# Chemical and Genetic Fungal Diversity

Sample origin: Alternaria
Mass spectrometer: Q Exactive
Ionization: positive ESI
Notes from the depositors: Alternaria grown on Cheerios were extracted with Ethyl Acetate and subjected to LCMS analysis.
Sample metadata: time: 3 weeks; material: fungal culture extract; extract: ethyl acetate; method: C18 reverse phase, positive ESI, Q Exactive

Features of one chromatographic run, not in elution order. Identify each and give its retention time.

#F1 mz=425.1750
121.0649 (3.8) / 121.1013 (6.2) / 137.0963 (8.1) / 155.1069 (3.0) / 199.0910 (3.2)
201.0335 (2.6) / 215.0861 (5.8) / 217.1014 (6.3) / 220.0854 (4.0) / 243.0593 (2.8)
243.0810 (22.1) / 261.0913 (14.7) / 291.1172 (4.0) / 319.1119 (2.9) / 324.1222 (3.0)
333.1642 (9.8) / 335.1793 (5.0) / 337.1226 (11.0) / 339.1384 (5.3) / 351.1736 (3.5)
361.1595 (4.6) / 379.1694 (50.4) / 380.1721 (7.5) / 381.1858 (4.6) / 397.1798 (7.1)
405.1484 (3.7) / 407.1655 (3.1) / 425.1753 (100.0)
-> Formula only (level 4): ion C28H25O4+; adduct uncertain. It comes off at 2.4 min.
Fragment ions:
- 425.1753 C28H25O4+ (precursor)
- 407.1655 C28H23O3+
- 397.1798 C27H25O3+
- 381.1858 C27H25O2+
- 379.1694 C27H23O2+
- 361.1595 C27H21O+
- 351.1736 C26H23O+
- 339.1384 C24H19O2+
- 337.1226 C24H17O2+
- 335.1793 C26H23+
- 333.1642 C26H21+
- 319.1119 C24H15O+
- 291.1172 C23H15+
- 261.0913 C18H13O2+
- 243.0810 C18H11O+
- 217.1014 C17H13+
- 215.0861 C17H11+
- 155.1069 C9H15O2+
- 137.0963 C9H13O+
- 121.0649 C8H9O+

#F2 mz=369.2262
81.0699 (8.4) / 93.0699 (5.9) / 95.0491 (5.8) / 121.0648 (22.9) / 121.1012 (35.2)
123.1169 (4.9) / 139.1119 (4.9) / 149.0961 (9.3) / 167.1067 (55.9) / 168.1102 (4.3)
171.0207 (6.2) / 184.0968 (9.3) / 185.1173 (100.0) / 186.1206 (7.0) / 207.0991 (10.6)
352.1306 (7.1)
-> The ion is C20H33O6+. It comes off at 2.9 min.
Fragment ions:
- 185.1173 C10H17O3+
- 167.1067 C10H15O2+
- 149.0961 C10H13O+
- 139.1119 C9H15O+
- 123.1169 C9H15+
- 121.0648 C8H9O+
- 95.0491 C6H7O+
- 93.0699 C7H9+
- 81.0699 C6H9+

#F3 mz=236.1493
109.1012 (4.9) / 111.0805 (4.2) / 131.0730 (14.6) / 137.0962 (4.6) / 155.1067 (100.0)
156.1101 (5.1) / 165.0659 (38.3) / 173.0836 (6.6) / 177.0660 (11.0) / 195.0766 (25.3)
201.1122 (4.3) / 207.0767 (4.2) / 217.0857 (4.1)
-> C10H22NO5+; most likely C10H18O5 as [M+NH4]+. No structure assigned. It comes off at 1.4 min.
Structure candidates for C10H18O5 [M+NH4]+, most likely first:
- 2-Hydroxydecanedioic acid, O=C(O)CCCCCCCC(O)C(=O)O: 15%
- not listed: 85%
Fragment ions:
- 201.1122 C10H17O4+
- 155.1067 C9H15O2+
- 137.0962 C9H13O+
- 111.0805 C7H11O+
- 109.1012 C8H13+

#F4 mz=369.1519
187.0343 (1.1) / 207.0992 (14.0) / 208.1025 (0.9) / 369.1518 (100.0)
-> The ion is C16H26NaO8+. It comes off at 2.4 min.
Fragment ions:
- 369.1518 C16H26NaO8+ (precursor)
- 207.0992 C10H16NaO3+

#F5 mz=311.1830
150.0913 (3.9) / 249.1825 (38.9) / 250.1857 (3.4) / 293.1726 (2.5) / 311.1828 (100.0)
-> C15H28NaO5+; most likely C15H28O5 as [M+Na]+. No structure assigned. It comes off at 3.5 min.
Structure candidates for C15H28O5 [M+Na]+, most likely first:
- 3-hydroxypentadecanedioic acid, O=C(O)CCCCCCCCCCCC(O)CC(=O)O: 18%
- not listed: 82%
Fragment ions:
- 311.1828 C15H28NaO5+ (precursor)
- 293.1726 C15H26NaO4+
- 249.1825 C14H26NaO2+

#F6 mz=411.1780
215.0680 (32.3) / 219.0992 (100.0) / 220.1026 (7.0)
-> C22H28NaO6+; most likely C22H28O6 as [M+Na]+. No structure assigned. Likely class: Benzene and substituted derivatives. It comes off at 3.6 min.
Fragment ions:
- 219.0992 C11H16NaO3+
- 215.0680 C11H12NaO3+

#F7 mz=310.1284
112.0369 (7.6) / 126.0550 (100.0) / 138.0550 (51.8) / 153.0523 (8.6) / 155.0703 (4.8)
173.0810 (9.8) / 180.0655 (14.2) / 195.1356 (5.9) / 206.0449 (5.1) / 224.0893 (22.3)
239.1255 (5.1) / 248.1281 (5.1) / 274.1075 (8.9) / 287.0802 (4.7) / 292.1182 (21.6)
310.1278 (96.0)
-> C15H20NO6+; most likely C15H19NO6 as [M+H]+. No structure assigned. It comes off at 3.6 min.
Structure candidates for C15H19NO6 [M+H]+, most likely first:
- CC(=O)NC1C(O)OC2COC(c3ccccc3)OC2C1O: 20%
- CC(=O)NC(C=O)C(O)C1OC(c2ccccc2)OCC1O: 3%
- not listed: 77%
Fragment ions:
- 310.1278 C15H20NO6+ (precursor)
- 292.1182 C15H18NO5+
- 274.1075 C15H16NO4+
- 248.1281 C14H18NO3+
- 206.0449 C10H8NO4+
- 180.0655 C9H10NO3+
- 173.0810 C8H13O4+
- 155.0703 C8H11O3+
- 138.0550 C7H8NO2+
- 126.0550 C6H8NO2+

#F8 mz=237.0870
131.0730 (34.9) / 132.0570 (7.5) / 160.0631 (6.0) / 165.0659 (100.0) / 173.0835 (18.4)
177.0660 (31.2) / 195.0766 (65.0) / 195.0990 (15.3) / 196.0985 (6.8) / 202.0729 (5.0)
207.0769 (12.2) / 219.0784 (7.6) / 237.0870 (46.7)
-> Best ion formula, uncertain: C11H13N2O4+. It comes off at 1.2 min.
Structure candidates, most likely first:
- Corynecin I, CC(=O)NC(CO)C(O)c1ccc([N+](=O)[O-])cc1 as [M+H-H2O]+: 30%
- CC1=NC(CO)C(c2ccc([N+](=O)[O-])cc2)O1 as [M+H]+: 7%
- not listed: 63%
Fragment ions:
- 237.0870 C11H13N2O4+ (precursor)
- 207.0769 C10H11N2O3+
- 195.0766 C9H11N2O3+
- 177.0660 C9H9N2O2+
- 165.0659 C8H9N2O2+
- 131.0730 C9H9N+•

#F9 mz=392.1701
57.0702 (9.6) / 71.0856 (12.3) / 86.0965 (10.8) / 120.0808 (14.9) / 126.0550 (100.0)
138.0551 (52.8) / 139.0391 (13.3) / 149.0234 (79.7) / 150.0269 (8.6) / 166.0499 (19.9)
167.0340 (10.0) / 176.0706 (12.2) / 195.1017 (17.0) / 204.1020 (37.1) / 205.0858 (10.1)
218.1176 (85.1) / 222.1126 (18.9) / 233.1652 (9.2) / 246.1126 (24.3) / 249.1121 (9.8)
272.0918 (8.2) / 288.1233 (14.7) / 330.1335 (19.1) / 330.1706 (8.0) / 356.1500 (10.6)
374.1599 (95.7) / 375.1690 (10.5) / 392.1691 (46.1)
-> C20H26NO7+; most likely C20H25NO7 as [M+H]+. No structure assigned. It comes off at 3.8 min.
Fragment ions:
- 392.1691 C20H26NO7+ (precursor)
- 374.1599 C20H24NO6+
- 356.1500 C20H22NO5+
- 330.1706 C19H24NO4+
- 330.1335 C18H20NO5+
- 288.1233 C16H18NO4+
- 272.0918 C15H14NO4+
- 249.1121 C14H17O4+
- 246.1126 C14H16NO3+
- 222.1126 C12H16NO3+
- 218.1176 C13H16NO2+
- 205.0858 C12H13O3+
- 204.1020 C12H14NO2+
- 195.1017 C11H15O3+
- 176.0706 C10H10NO2+
- 167.0340 C8H7O4+
- 166.0499 C8H8NO3+
- 149.0234 C8H5O3+
- 139.0391 C7H7O3+
- 138.0551 C7H8NO2+
- 126.0550 C6H8NO2+
- 120.0808 C8H10N+
- 86.0965 C5H12N+
- 71.0856 C5H11+
- 57.0702 C4H9+

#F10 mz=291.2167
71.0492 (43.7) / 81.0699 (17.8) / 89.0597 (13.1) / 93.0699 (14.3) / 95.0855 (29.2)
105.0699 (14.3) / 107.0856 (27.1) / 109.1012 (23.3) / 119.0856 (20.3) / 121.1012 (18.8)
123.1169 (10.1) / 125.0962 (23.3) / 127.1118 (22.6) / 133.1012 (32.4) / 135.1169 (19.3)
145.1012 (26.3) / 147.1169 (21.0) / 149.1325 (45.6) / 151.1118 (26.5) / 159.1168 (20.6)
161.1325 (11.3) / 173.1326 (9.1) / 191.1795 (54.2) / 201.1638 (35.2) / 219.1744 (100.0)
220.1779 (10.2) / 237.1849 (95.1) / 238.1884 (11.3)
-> C15H31O5+; most likely C15H30O5 as [M+H]+. No structure assigned. It comes off at 3.3 min.
Fragment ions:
- 237.1849 C15H25O2+
- 219.1744 C15H23O+
- 201.1638 C15H21+
- 191.1795 C14H23+
- 173.1326 C13H17+
- 161.1325 C12H17+
- 159.1168 C12H15+
- 151.1118 C10H15O+
- 149.1325 C11H17+
- 147.1169 C11H15+
- 145.1012 C11H13+
- 135.1169 C10H15+
- 133.1012 C10H13+
- 127.1118 C8H15O+
- 125.0962 C8H13O+
- 123.1169 C9H15+
- 119.0856 C9H11+
- 109.1012 C8H13+
- 107.0856 C8H11+
- 105.0699 C8H9+
- 95.0855 C7H11+
- 93.0699 C7H9+
- 89.0597 C4H9O2+
- 81.0699 C6H9+
- 71.0492 C4H7O+

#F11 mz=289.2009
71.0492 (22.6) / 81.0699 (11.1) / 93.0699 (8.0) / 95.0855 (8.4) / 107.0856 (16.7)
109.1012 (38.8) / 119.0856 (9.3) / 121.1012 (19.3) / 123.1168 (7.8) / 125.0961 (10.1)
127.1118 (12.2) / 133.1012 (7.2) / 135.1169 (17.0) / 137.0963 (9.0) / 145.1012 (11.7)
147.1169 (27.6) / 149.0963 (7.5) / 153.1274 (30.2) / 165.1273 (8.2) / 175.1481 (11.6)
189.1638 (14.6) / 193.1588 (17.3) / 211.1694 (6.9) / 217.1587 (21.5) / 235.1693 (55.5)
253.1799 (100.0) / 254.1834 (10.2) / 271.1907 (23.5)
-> C15H29O5+; most likely C15H28O5 as [M+H]+. No structure assigned. It comes off at 3.5 min.
Fragment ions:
- 271.1907 C15H27O4+
- 253.1799 C15H25O3+
- 235.1693 C15H23O2+
- 217.1587 C15H21O+
- 211.1694 C13H23O2+
- 193.1588 C13H21O+
- 189.1638 C14H21+
- 175.1481 C13H19+
- 153.1274 C10H17O+
- 149.0963 C10H13O+
- 147.1169 C11H15+
- 145.1012 C11H13+
- 137.0963 C9H13O+
- 135.1169 C10H15+
- 133.1012 C10H13+
- 127.1118 C8H15O+
- 125.0961 C8H13O+
- 123.1168 C9H15+
- 119.0856 C9H11+
- 109.1012 C8H13+
- 107.0856 C8H11+
- 95.0855 C7H11+
- 93.0699 C7H9+
- 81.0699 C6H9+
- 71.0492 C4H7O+

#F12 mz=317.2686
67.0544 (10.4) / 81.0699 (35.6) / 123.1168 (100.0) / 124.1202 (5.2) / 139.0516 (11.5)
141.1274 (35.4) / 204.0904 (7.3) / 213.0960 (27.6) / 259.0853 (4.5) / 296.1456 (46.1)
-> The ion is C18H37O4+. It comes off at 3.1 min.
Fragment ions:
- 141.1274 C9H17O+
- 123.1168 C9H15+
- 81.0699 C6H9+
- 67.0544 C5H7+

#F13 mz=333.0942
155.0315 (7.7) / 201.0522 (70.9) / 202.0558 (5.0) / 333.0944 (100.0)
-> C15H18NaO7+; most likely C15H18O7 as [M+Na]+. No structure assigned. It comes off at 3.0 min.
Fragment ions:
- 333.0944 C15H18NaO7+ (precursor)
- 201.0522 C10H10NaO3+
- 155.0315 C5H8NaO4+

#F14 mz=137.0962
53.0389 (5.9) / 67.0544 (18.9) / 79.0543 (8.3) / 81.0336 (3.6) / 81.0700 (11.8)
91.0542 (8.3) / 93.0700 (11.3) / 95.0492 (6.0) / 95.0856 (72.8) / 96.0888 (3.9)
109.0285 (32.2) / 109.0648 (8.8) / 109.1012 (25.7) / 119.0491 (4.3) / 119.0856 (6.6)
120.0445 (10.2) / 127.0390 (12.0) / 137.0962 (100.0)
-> The ion is C9H13O+. It comes off at 1.1 min.
Fragment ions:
- 137.0962 C9H13O+ (precursor)
- 119.0856 C9H11+
- 109.1012 C8H13+
- 109.0648 C7H9O+
- 95.0856 C7H11+
- 95.0492 C6H7O+
- 93.0700 C7H9+
- 91.0542 C7H7+
- 81.0700 C6H9+
- 81.0336 C5H5O+
- 79.0543 C6H7+
- 67.0544 C5H7+
- 53.0389 C4H5+

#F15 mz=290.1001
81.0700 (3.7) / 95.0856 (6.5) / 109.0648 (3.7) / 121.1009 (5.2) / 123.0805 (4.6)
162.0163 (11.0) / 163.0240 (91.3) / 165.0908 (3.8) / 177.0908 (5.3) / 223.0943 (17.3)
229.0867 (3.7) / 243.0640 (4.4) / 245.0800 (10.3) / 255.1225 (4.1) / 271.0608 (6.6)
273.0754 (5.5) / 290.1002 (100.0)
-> C13H17NNaO5+; most likely C13H17NO5 as [M+Na]+. No structure assigned. It comes off at 1.9 min.
Fragment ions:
- 290.1002 C13H17NNaO5+ (precursor)
- 223.0943 C10H16NaO4+
- 177.0908 C11H13O2+
- 165.0908 C10H13O2+
- 163.0240 C6H6NNaO3+•
- 162.0163 C6H5NNaO3+
- 123.0805 C8H11O+
- 109.0648 C7H9O+
- 95.0856 C7H11+
- 81.0700 C6H9+

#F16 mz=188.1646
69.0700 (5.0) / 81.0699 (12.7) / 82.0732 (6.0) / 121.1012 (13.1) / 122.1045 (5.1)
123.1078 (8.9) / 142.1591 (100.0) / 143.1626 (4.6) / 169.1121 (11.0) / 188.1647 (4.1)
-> C10H22NO2+; most likely C10H21NO2 as [M+H]+. No structure assigned. Likely class: Carboxylic acids and derivatives. It comes off at 3.7 min.
Structure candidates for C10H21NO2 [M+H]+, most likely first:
- 2-Aminodecanoic acid, CCCCCCCCC(N)C(=O)O: 19%
- not listed: 81%
Fragment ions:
- 188.1647 C10H22NO2+ (precursor)
- 142.1591 C9H20N+
- 81.0699 C6H9+
- 69.0700 C5H9+

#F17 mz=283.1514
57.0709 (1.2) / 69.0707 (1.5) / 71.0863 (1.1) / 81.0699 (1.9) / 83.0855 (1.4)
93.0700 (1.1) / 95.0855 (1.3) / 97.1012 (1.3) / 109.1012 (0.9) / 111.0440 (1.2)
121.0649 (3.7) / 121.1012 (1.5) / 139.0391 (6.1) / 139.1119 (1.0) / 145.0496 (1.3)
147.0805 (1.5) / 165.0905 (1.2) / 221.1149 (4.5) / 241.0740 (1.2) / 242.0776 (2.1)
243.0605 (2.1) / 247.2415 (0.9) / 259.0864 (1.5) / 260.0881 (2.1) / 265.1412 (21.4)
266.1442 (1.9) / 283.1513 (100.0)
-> C13H24NaO5+; most likely C13H24O5 as [M+Na]+. No structure assigned. It comes off at 2.6 min.
Fragment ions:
- 283.1513 C13H24NaO5+ (precursor)
- 265.1412 C13H22NaO4+
- 221.1149 C11H18NaO3+
- 165.0905 C10H13O2+
- 147.0805 C10H11O+
- 145.0496 C6H9O4+
- 139.1119 C9H15O+
- 139.0391 C7H7O3+
- 121.0649 C8H9O+
- 111.0440 C6H7O2+
- 109.1012 C8H13+
- 97.1012 C7H13+
- 95.0855 C7H11+
- 93.0700 C7H9+
- 83.0855 C6H11+
- 81.0699 C6H9+
- 71.0863 C5H11+
- 69.0707 C5H9+
- 57.0709 C4H9+
